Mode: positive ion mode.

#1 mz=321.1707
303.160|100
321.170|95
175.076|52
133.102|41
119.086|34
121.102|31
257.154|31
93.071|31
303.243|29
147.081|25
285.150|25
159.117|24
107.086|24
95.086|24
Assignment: Composition C18H25O5+; not identified further. Confidence 0.98. It comes off at 269 s.
Annotated peaks: 93.071 = C7H9+; 95.086 = C7H11+; 107.086 = C8H11+; 119.086 = C9H11+; 121.102 = C9H13+; 133.102 = C10H13+; 147.081 = C10H11O+; 159.117 = C12H15+; 175.076 = C11H11O2+; 257.154 = C17H21O2+; 285.150 = C18H21O3+; 303.160 = C18H23O4+; 321.170 = C18H25O5+ (precursor)

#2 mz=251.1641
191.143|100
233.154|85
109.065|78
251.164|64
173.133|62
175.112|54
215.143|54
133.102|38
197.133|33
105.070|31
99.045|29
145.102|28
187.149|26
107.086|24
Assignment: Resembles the [M+H]+ spectrum of parthenolide (C=C1C(=O)OC2C1CCC(C)=CCCC1(C)OC21, m/z 249.1485); the precursor differs by +H2. So [M+H]+ of C15H22O3. The formula is firmer than the structure. It comes off at 271 s.
Annotated peaks: 105.070 = C8H9+; 107.086 = C8H11+; 109.065 = C7H9O+; 133.102 = C10H13+; 145.102 = C11H13+; 173.133 = C13H17+; 175.112 = C12H15O+; 187.149 = C14H19+; 191.143 = C13H19O+; 197.133 = C15H17+; 215.143 = C15H19O+; 233.154 = C15H21O2+; 251.164 = C15H23O3+ (precursor)

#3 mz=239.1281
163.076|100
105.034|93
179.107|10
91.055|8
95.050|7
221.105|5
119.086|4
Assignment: Ion C13H19O4+, likely [M+H]+ of C13H18O4; structure open. Confidence 0.96. It comes off at 272 s.
Annotated peaks: 91.055 = C7H7+; 95.050 = C6H7O+; 105.034 = C7H5O+; 119.086 = C9H11+; 163.076 = C10H11O2+; 179.107 = C11H15O2+

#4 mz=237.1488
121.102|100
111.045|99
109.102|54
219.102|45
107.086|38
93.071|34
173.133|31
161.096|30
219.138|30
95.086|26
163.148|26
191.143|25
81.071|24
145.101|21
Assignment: Composition C14H21O3+; not identified further. Confidence 1.00. It comes off at 274 s.
Annotated peaks: 81.071 = C6H9+; 93.071 = C7H9+; 95.086 = C7H11+; 107.086 = C8H11+; 109.102 = C8H13+; 111.045 = C6H7O2+; 121.102 = C9H13+; 145.101 = C11H13+; 161.096 = C11H13O+; 163.148 = C12H19+; 173.133 = C13H17+; 191.143 = C13H19O+

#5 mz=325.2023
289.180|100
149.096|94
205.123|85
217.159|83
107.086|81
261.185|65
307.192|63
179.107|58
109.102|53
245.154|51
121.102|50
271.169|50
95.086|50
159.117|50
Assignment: Composition C18H29O5+; not identified further. Confidence 1.00. It comes off at 283 s.
Annotated peaks: 95.086 = C7H11+; 107.086 = C8H11+; 109.102 = C8H13+; 121.102 = C9H13+; 149.096 = C10H13O+; 159.117 = C12H15+; 179.107 = C11H15O2+; 205.123 = C13H17O2+; 217.159 = C15H21O+; 245.154 = C16H21O2+; 261.185 = C17H25O2+; 271.169 = C18H23O2+; 289.180 = C18H25O3+; 307.192 = C18H27O4+

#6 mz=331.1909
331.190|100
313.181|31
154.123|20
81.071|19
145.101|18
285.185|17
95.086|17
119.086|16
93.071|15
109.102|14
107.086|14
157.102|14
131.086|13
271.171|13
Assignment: Composition C20H27O4+; not identified further. Confidence 0.99. It comes off at 284 s.
Annotated peaks: 81.071 = C6H9+; 93.071 = C7H9+; 95.086 = C7H11+; 107.086 = C8H11+; 109.102 = C8H13+; 119.086 = C9H11+; 131.086 = C10H11+; 145.101 = C11H13+; 157.102 = C12H13+; 271.171 = C18H23O2+; 285.185 = C19H25O2+; 313.181 = C20H25O3+; 331.190 = C20H27O4+ (precursor)

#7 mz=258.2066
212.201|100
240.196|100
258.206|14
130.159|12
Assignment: Ion C14H28NO3+, likely [M+H]+ of C14H27NO3; structure open. Confidence 1.00. It comes off at 286 s.
Possible structures for C14H27NO3 [M+H]+ (probability): 6-(octylamino)-6-oxohexanoic acid, CCCCCCCCNC(=O)CCCCC(=O)O 30%; something else 70%
Annotated peaks: 130.159 = C8H20N+; 212.201 = C13H26NO+; 240.196 = C14H26NO2+; 258.206 = C14H28NO3+ (precursor)

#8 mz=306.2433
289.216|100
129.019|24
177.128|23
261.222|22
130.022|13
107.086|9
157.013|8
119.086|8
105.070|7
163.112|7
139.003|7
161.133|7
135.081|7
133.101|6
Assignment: Composition C19H32NO2+; not identified further. Confidence 0.97. It comes off at 291 s.
Annotated peaks: 105.070 = C8H9+; 107.086 = C8H11+; 119.086 = C9H11+; 133.101 = C10H13+; 135.081 = C9H11O+; 161.133 = C12H17+; 163.112 = C11H15O+; 177.128 = C12H17O+; 261.222 = C18H29O+; 289.216 = C19H29O2+

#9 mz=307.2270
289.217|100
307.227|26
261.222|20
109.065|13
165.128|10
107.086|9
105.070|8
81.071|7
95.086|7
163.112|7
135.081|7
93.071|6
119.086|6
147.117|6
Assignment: Composition C19H31O3+; not identified further. Confidence 1.00. It comes off at 295 s.
Annotated peaks: 81.071 = C6H9+; 93.071 = C7H9+; 95.086 = C7H11+; 105.070 = C8H9+; 107.086 = C8H11+; 109.065 = C7H9O+; 119.086 = C9H11+; 135.081 = C9H11O+; 147.117 = C11H15+; 163.112 = C11H15O+; 165.128 = C11H17O+; 261.222 = C18H29O+; 289.217 = C19H29O2+; 307.227 = C19H31O3+ (precursor)

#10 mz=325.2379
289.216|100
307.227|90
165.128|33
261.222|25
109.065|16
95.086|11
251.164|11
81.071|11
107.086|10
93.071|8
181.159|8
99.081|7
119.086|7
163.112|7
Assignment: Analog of FA 18:2;O; mass difference +27.9949, +CO. Ion C19H33O4+, neutral C19H32O4. The link is tentative. It comes off at 296 s.
Annotated peaks: 81.071 = C6H9+; 93.071 = C7H9+; 95.086 = C7H11+; 99.081 = C6H11O+; 107.086 = C8H11+; 109.065 = C7H9O+; 119.086 = C9H11+; 163.112 = C11H15O+; 165.128 = C11H17O+; 181.159 = C12H21O+; 251.164 = C15H23O3+; 261.222 = C18H29O+; 289.216 = C19H29O2+; 307.227 = C19H31O3+

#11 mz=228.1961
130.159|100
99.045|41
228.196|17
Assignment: Ion C13H26NO2+, likely [M+H]+ of C13H25NO2; structure open. Confidence 0.90. It comes off at 297 s.
Possible structures for C13H25NO2 [M+H]+ (probability): N-octyl-4-oxopentanamide, CCCCCCCCNC(=O)CCC(C)=O 35%; something else 65%
Annotated peaks: 99.045 = C5H7O2+; 130.159 = C8H20N+; 228.196 = C13H26NO2+ (precursor)

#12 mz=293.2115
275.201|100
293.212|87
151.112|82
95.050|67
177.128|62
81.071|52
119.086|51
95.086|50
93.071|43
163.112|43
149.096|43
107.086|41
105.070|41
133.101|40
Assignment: Composition C18H29O3+; not identified further. Confidence 1.00. It comes off at 299 s.
Annotated peaks: 81.071 = C6H9+; 93.071 = C7H9+; 95.050 = C6H7O+; 95.086 = C7H11+; 105.070 = C8H9+; 107.086 = C8H11+; 119.086 = C9H11+; 133.101 = C10H13+; 149.096 = C10H13O+; 151.112 = C10H15O+; 163.112 = C11H15O+; 177.128 = C12H17O+; 275.201 = C18H27O2+; 293.212 = C18H29O3+ (precursor)

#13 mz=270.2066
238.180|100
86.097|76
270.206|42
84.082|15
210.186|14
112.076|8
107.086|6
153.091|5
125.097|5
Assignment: Ion C15H28NO3+, likely [M+H]+ of C15H27NO3; structure open. Likely class: Fatty Acyls. Confidence 0.94. It comes off at 302 s.
Possible structures for C15H27NO3 [M+H]+ (probability): 10-oxo-10-piperidin-1-yldecanoic acid, O=C(O)CCCCCCCCC(=O)N1CCCCC1 (in silico) 10%; something else 90%
Annotated peaks: 84.082 = C5H10N+; 86.097 = C5H12N+; 107.086 = C8H11+; 112.076 = C6H10NO+; 125.097 = C8H13O+; 153.091 = C9H13O2+; 210.186 = C13H24NO+; 238.180 = C14H24NO2+; 270.206 = C15H28NO3+ (precursor)

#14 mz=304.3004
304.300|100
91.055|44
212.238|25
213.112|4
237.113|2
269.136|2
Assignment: Benzododecinium, CCCCCCCCCCCC[N+](C)(C)Cc1ccccc1 or a close isomer (C21H38N, [M]+). Confidence 0.96. It comes off at 303 s.
Possible structures for C21H38N [M]+ (probability): Benzododecinium, CCCCCCCCCCCC[N+](C)(C)Cc1ccccc1 96%; something else 4%
Annotated peaks: 91.055 = C7H7+; 212.238 = C14H30N+; 304.300 = C21H38N+ (precursor)

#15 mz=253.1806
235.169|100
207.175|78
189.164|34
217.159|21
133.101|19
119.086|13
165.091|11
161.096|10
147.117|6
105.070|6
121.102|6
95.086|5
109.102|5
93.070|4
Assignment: Level 3: related to the [M+H]+ ion of 3,4-Dimethyl-5-pentyl-2-furanpropanoic acid, CCCCCc1oc(CCC(=O)O)c(C)c1C, with +CH2 (+14.0157 Da). So [M+H]+ of C15H24O3. Most simply one more CH2 (methylated form or homolog), position undetermined. The link is tentative. It comes off at 304 s.
Annotated peaks: 93.070 = C7H9+; 95.086 = C7H11+; 105.070 = C8H9+; 109.102 = C8H13+; 119.086 = C9H11+; 121.102 = C9H13+; 133.101 = C10H13+; 147.117 = C11H15+; 165.091 = C10H13O2+; 189.164 = C14H21+; 207.175 = C14H23O+; 217.159 = C15H21O+; 235.169 = C15H23O2+

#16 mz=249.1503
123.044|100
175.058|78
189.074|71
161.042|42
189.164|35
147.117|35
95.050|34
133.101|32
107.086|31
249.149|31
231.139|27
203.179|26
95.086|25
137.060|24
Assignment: Composition C15H21O3+; not identified further. Confidence 1.00. It comes off at 304 s.
Annotated peaks: 95.050 = C6H7O+; 95.086 = C7H11+; 107.086 = C8H11+; 123.044 = C7H7O2+; 133.101 = C10H13+; 137.060 = C8H9O2+; 147.117 = C11H15+; 231.139 = C15H19O2+; 249.149 = C15H21O3+ (precursor)

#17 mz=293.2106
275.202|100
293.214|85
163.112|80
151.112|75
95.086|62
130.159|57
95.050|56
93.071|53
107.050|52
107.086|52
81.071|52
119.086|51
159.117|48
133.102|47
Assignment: Composition C18H29O3+; not identified further. Confidence 1.00. It comes off at 305 s.
Annotated peaks: 81.071 = C6H9+; 93.071 = C7H9+; 95.050 = C6H7O+; 95.086 = C7H11+; 107.050 = C7H7O+; 107.086 = C8H11+; 119.086 = C9H11+; 133.102 = C10H13+; 151.112 = C10H15O+; 159.117 = C12H15+; 163.112 = C11H15O+; 275.202 = C18H27O2+; 293.214 = C18H29O3+ (precursor)

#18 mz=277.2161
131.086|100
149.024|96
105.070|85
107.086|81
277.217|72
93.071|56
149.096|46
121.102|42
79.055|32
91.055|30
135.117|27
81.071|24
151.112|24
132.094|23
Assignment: Composition C18H29O2+; not identified further. Confidence 1.00. It comes off at 307 s.
Annotated peaks: 79.055 = C6H7+; 81.071 = C6H9+; 91.055 = C7H7+; 93.071 = C7H9+; 105.070 = C8H9+; 107.086 = C8H11+; 121.102 = C9H13+; 131.086 = C10H11+; 132.094 = C10H12+•; 135.117 = C10H15+; 149.096 = C10H13O+; 151.112 = C10H15O+; 277.217 = C18H29O2+ (precursor)

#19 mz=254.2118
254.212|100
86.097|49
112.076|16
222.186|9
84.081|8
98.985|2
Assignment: Composition C15H28NO2+; not identified further. Likely class: Piperidines. Confidence 0.97. It comes off at 309 s.
Annotated peaks: 84.081 = C5H10N+; 86.097 = C5H12N+; 112.076 = C6H10NO+; 222.186 = C14H24NO+; 254.212 = C15H28NO2+ (precursor)

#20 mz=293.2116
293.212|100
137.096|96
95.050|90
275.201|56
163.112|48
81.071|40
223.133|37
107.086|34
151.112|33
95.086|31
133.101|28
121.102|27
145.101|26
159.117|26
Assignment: Composition C18H29O3+; not identified further. Confidence 1.00. It comes off at 311 s.
Annotated peaks: 81.071 = C6H9+; 95.050 = C6H7O+; 95.086 = C7H11+; 107.086 = C8H11+; 121.102 = C9H13+; 133.101 = C10H13+; 137.096 = C9H13O+; 145.101 = C11H13+; 151.112 = C10H15O+; 159.117 = C12H15+; 163.112 = C11H15O+; 223.133 = C13H19O3+; 275.201 = C18H27O2+; 293.212 = C18H29O3+ (precursor)

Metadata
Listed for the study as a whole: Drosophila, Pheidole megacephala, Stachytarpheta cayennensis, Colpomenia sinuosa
MS platform: Q Exactive
Sample metadata: material: seawater dissolved organic matter; latitude and longitude as deposited: 21.65 N, 158.07 W; method: C18 reverse phase, positive mode, Q Exactive; extract: methanol (100%)
Project: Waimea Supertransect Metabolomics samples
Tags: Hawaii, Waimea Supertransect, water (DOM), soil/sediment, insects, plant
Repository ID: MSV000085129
